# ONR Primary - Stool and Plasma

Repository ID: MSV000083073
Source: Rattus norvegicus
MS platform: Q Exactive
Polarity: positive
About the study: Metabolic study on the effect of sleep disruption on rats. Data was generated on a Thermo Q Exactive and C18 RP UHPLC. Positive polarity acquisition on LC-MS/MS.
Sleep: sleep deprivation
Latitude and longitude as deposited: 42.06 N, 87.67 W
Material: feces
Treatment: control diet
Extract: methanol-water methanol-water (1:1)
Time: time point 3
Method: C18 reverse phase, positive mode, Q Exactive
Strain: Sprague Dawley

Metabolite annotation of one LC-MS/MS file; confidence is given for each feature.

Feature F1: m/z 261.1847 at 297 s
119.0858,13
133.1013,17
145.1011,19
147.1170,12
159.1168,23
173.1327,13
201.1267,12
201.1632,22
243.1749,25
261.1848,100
The ion is C17H25O2+. Confidence 0.99.

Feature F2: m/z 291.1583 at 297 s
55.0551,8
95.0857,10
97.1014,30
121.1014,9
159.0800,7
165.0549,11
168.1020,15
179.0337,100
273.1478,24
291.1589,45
Ion formula probably C17H23O4+. Confidence 0.76.

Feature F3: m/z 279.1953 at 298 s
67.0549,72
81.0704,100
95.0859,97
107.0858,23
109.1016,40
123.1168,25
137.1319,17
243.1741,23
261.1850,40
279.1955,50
The ion is C17H27O3+. Another ion of the same compound would help confirm this. Confidence 0.98.

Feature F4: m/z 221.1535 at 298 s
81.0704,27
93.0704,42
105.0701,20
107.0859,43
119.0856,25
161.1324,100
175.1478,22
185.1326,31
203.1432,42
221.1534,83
The ion is C14H21O2+. Confidence 1.00.

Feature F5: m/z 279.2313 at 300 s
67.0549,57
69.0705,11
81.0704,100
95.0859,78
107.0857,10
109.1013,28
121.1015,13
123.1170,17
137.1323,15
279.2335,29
The ion is C18H31O2+. Likely class: Fatty Acyls. Confidence 1.00.

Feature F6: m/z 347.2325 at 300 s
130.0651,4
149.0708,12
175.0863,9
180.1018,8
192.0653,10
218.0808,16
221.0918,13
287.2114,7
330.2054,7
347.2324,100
C20H31N2O3+; most likely C20H30N2O3 as [M+H]+. No structure assigned. Confidence 0.89.

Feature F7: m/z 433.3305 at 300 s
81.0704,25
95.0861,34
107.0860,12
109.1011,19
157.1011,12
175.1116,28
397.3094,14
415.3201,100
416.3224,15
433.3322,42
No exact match. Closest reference: Deoxycholic acid, CC(CCC(=O)O)C1CCC2C3CCC4CC(O)CCC4(C)C3CC(O)C12C ([M+H-H2O]+ 375.2894), shifted by +58.0419 (+C3H6O). Ion formula C27H45O4+. The scaffold is a hypothesis.

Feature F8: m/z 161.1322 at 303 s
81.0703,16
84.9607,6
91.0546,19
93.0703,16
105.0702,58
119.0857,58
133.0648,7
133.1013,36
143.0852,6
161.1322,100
The ion is C12H17+. Confidence 0.99.

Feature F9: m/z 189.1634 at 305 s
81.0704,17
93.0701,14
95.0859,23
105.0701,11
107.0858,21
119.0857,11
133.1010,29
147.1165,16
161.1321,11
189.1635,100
The ion is C14H21+. Confidence 1.00.

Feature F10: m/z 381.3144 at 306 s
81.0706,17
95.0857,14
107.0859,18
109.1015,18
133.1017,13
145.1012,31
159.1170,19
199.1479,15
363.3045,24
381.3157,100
The ion is C27H41O+. Likely class: Steroids and steroid derivatives. Confidence 0.90.
Possible structures for C27H44O3 [M+H-2H2O]+ (probability): CCC1C(=O)C2C3CCC(C(C)CCC(C)=O)C3(C)CCC2C2(C)CCC(O)CC12 9%; Secalciferol, C=C1CCC(O)CC1=CC=C1CCCC2(C)C1CCC2C(C)CCC(O)C(C)(C)O 4%; other 87%

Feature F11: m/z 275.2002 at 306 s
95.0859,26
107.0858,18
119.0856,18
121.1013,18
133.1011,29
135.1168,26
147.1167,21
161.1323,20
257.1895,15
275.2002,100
The ion is C18H27O2+. Confidence 1.00.

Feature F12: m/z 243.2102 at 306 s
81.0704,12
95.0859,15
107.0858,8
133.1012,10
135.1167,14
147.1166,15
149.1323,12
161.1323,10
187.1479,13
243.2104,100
The ion is C18H27+. Confidence 1.00.

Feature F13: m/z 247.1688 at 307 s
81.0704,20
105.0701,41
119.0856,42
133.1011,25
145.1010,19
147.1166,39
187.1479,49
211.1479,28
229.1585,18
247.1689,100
The ion is C16H23O2+. Confidence 1.00.

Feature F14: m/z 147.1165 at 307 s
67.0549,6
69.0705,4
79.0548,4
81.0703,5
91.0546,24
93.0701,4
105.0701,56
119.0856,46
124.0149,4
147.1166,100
The ion is C11H15+. Confidence 1.00.

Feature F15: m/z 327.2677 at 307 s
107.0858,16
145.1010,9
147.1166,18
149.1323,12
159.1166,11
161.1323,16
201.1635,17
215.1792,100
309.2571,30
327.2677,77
The ion is C23H35O+. Likely class: Steroids and steroid derivatives. Confidence 1.00.
Possible structures for C23H34O [M+H]+ (probability): C=C1C=CCC23CCC4C(CCC5CC(O)CCC54C)C2CCC13 7%; C#CC(C)C1CCC2C3CC=C4CC(O)CCC4(C)C3CCC12C 6%; CC1CC(O)CC2CCC3=C4CCC5CCCCC5C4=CCC3C12 3%; other 84%

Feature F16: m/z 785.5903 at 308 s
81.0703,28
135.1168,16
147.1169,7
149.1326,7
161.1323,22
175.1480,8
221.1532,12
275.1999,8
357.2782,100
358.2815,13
The ion is C48H81O8+. Likely class: Steroids and steroid derivatives. Confidence 1.00.
Possible structures for C24H40O4 [2M+H]+ (probability): Hyodeoxycholic acid, CC(CCC(=O)O)C1CCC2C3CC(O)C4CC(O)CCC4(C)C3CCC12C 30%; ChenoDeoxyCholic acid, CC(CCC(=O)O)C1CCC2C3C(O)CC4CC(O)CCC4(C)C3CCC12C 12%; CC(CCC(=O)O)C1CCC2C3CCC4CC(O)CCC4(C)C3C(O)CC12C 4%; other 54%

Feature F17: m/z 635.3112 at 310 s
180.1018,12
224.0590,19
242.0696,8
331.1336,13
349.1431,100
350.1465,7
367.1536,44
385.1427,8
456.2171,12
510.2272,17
Unassigned.

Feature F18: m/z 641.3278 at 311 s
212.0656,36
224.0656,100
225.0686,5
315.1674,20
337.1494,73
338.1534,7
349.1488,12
No annotation.

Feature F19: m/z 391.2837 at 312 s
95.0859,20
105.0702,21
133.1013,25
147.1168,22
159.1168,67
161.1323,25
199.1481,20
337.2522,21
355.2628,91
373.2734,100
C24H39O4+; most likely C24H38O4 as [M+H]+. No structure assigned. Likely class: Steroids and steroid derivatives. Confidence 0.81.
Possible structures for C24H38O4 [M+H]+ (probability): CC(CCC(=O)O)C1CCC2C3CC(=O)C4CC(O)CCC4(C)C3CCC12C 9%; 3beta,7beta-Dihydroxychol-5-en-24-oic Acid, CC(CCC(=O)O)C1CCC2C3C(O)C=C4CC(O)CCC4(C)C3CCC12C 5%; other 86%

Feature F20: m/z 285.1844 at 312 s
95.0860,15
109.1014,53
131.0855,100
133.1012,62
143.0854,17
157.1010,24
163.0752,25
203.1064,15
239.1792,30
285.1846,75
The ion is C19H25O2+. Confidence 1.00.

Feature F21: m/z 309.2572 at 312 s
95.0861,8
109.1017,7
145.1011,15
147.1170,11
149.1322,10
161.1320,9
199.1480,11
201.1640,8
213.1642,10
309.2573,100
The ion is C23H33+. Another ion of the same compound would help confirm this. Confidence 0.95.

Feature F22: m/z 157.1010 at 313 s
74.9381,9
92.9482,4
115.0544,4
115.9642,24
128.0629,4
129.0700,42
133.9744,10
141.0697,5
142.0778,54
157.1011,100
The ion is C12H13+. Confidence 1.00.

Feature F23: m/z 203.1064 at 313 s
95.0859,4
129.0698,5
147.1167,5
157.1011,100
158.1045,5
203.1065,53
The ion is C13H15O2+. Confidence 0.99.

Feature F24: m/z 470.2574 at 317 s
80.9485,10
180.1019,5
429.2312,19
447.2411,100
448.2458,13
Unknown.

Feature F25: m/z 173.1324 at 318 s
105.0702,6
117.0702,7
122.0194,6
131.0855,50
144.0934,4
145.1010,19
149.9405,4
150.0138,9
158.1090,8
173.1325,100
The ion is C13H17+. Confidence 1.00.

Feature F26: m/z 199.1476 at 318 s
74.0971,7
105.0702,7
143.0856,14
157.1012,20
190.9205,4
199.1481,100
The ion is C15H19+. Confidence 1.00.

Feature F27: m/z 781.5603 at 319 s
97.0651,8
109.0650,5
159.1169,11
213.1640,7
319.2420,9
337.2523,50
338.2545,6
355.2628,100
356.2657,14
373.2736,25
The ion is C48H77O8+. Likely class: Steroids and steroid derivatives. Confidence 1.00.
Possible structures for C24H38O4 [2M+H]+ (probability): 12alpha-hydroxy-3-oxo-5beta-cholan-24-oate, CC(CCC(=O)O)C1CCC2C3CCC4CC(=O)CCC4(C)C3CC(O)C12C 30%; 7alpha-hydroxy-3-oxo-5beta-cholan-24-oate, CC(CCC(=O)O)C1CCC2C3C(O)CC4CC(=O)CCC4(C)C3CCC12C 21%; 6beta-Hydroxy-3-oxo-5beta-cholan-24-oic Acid, CC(CCC(=O)O)C1CCC2C3CC(O)C4CC(=O)CCC4(C)C3CCC12C 5%; other 44%

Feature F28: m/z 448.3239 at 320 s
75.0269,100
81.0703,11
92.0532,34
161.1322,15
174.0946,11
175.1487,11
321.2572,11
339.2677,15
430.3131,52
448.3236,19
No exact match. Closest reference: Met-HDCA, CSCCC(NC(=O)CCC(C)C1CCC2C3CC(O)C4CC(O)CCC4(C)C3CCC12C)C(=O)O ([M+H-H2O]+ 506.3299), shifted by -58.0055 (-C2H2O2). Ion formula C27H46NO2S+. The scaffold is a hypothesis.

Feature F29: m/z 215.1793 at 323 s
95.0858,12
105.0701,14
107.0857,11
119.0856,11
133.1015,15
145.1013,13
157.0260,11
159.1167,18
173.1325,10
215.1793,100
The ion is C16H23+. Confidence 1.00.

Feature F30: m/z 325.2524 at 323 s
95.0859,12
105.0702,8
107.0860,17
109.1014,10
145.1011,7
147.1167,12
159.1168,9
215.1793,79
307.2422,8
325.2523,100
The ion is C23H33O+. Confidence 0.99.
